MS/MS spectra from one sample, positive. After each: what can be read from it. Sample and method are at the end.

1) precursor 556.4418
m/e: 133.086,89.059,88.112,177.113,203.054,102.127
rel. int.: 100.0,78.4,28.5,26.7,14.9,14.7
label: C6H13O3+,C4H9O2+,-,C8H17O4+,C8H11O6+,-
Composition C28H62NO9+; not identified further. Class: Organooxygen compounds. (p = 1.00). Retention 20.0 min. Collision energy 30.

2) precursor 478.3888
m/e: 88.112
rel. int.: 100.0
label: C5H14N+
Composition C29H52NO4+; not identified further. (p = 0.97). Retention 20.1 min. Collision energy 30.

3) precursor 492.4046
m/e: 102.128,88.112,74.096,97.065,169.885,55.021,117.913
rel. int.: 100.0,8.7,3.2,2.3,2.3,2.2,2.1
Tentative composition C30H54NO4+. (p = 0.80). Retention 20.1 min. Collision energy 30.

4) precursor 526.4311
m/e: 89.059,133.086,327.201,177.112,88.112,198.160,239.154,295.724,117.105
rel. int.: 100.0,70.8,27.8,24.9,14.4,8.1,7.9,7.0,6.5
label: -,-,C14H31O8+,-,-,-,-,-,-
Ion C27H60NO8+, likely [M+NH4]+ of C27H56O8; structure open. Class: Organooxygen compounds. (p = 0.97). Retention 20.1 min. Collision energy 30.
Possible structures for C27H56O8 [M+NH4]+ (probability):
  CCCCCCCCCCCCCOCCOCCOCCOCCOCCOCCOCCO 0.19
  CCCCCCCCCCCC(C)OCCOCCOCCOCCOCCOCCOCCO (in silico) 0.10
  something else 0.71

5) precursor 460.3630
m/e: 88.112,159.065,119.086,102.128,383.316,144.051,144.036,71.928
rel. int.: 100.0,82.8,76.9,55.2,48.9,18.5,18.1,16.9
label: -,C7H11O4+,C9H11+,-,C23H43O4+,-,-,-
Composition C25H50NO6+; not identified further. (p = 0.96). Retention 20.1 min. Collision energy 30.

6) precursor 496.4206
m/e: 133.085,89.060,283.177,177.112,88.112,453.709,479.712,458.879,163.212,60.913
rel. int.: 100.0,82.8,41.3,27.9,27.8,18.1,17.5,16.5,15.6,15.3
Composition C26H58NO7+; not identified further. (p = 0.92). Retention 20.1 min. Collision energy 30.

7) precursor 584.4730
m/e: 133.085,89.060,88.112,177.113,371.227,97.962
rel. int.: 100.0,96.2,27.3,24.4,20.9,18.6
label: C6H13O3+,C4H9O2+,-,-,C16H35O9+,-
Composition C30H66NO9+; not identified further. Class: Organooxygen compounds. (p = 0.97). Retention 20.1 min. Collision energy 30.

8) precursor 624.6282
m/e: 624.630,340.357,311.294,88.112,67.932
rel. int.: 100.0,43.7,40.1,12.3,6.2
label: C40H82NO3+ (precursor),C22H46NO+,C20H39O2+,C5H14N+,-
Composition C40H82NO3+; not identified further. (p = 0.99). Retention 20.1 min. Collision energy 30.

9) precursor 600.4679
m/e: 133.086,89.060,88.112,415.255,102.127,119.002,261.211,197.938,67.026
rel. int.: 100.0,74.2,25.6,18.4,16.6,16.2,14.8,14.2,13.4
label: C6H13O3+,C4H9O2+,-,-,-,-,-,-,-
Composition C30H66NO10+; not identified further. Class: Organooxygen compounds. (p = 0.90). Retention 20.1 min. Collision energy 30.

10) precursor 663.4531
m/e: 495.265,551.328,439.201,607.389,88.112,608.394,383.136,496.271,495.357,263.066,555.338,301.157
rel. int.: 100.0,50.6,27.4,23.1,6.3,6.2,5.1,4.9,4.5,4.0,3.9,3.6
label: C30H40O4P+,C34H48O4P+,-,C38H56O4P+,-,-,-,-,-,-,-,-
[M+H]+, C42H63O4P, CC(C)(C)c1ccc(OP(=O)(Oc2ccc(C(C)(C)C)cc2C(C)(C)C)Oc2ccc(C(C)(C)C)cc2C(C)(C)C)c(C(C)(C)C)c1, Tris(2,4-di-tert-butylphenyl)phosphate [level 2]. (Organic acids and derivatives > Organic phosphoric acids and derivatives). Retention 20.1 min. Collision energy 30.

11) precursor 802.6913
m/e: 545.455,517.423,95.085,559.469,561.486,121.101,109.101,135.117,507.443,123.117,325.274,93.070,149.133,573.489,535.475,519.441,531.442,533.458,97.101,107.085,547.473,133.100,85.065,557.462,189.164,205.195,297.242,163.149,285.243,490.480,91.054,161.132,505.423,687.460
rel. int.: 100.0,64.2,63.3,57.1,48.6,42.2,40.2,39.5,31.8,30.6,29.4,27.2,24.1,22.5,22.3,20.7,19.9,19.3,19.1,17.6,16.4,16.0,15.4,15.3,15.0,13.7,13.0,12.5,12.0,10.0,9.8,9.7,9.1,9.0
label: C35H61O4+,C33H57O4+,C7H11+,-,C36H65O4+,C9H13+,C8H13+,C10H15+,-,C9H15+,-,C7H9+,C11H17+,-,-,C33H59O4+,-,-,C7H13+,C8H11+,-,C10H13+,C5H9O+,-,C14H21+,C15H25+,C18H33O3+,-,-,-,C7H7+,C12H17+,C32H57O4+,-
Lipid: TG 47:4 (C50H88O6, [M+NH4]+). Retention 20.1 min. Collision energy 30.

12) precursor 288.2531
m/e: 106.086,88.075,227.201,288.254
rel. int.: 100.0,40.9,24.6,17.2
label: C4H12NO2+,C4H10NO+,C14H27O2+,C16H34NO3+ (precursor)
Lauryl diethanolamide, CCCCCCCCCCCC(=O)N(CCO)CCO or a close isomer (C16H33NO3, [M+H]+). Class: Fatty Acyls. (p = 0.99). Retention 20.1 min. Collision energy 30.
Possible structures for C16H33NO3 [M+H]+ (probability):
  Lauryl diethanolamide, CCCCCCCCCCCC(=O)N(CCO)CCO 0.16
  something else 0.84

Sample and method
Organism or sample type: Caenorhabditis elegans
Instrument: Thermo Orbitrap ID-X Tribrid
Sample metadata: genotype: osm-8(dr170) mutant; medium: NGM plates with OP50, 51 mM NaCl; method: positive mode lipidomics, C18; time: day 1 adult; material: whole worms (day 1 adults); sample source: C.Elegans tissue
Data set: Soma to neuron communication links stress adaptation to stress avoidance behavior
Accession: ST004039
